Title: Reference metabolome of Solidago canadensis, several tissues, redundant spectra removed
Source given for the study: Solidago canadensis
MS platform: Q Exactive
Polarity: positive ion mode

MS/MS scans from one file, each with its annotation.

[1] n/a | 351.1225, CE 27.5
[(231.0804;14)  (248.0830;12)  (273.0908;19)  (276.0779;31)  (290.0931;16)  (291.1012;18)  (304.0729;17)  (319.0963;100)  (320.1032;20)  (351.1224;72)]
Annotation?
Ion formula C21H19O5+; adduct and structure open. Confidence 1.00.
Assigned peaks: 231.0804 C17H11O+; 248.0830 C17H12O2+•; 273.0908 C19H13O2+ loss of C2H6O3; 276.0779 C18H12O3+•; 291.1012 C19H15O3+ loss of C2H4O2; 304.0729 C19H12O4+•; 319.0963 C20H15O4+ loss of CH4O; 351.1224 C21H19O5+ precursor

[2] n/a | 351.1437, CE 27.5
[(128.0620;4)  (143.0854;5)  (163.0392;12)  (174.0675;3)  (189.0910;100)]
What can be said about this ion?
C18H23O7+; most likely C18H22O7 as [M+H]+. No structure assigned. Confidence 0.75.
Assigned peaks: 143.0854 C11H11+; 163.0392 C9H7O3+; 189.0910 C12H13O2+

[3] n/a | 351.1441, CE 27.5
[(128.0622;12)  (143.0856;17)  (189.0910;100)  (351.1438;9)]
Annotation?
C18H23O7+; most likely C18H22O7 as [M+H]+. No structure assigned. Confidence 0.77.
Assigned peaks: 128.0622 C10H8+•; 143.0856 C11H11+; 189.0910 C12H13O2+; 351.1438 C18H23O7+ precursor
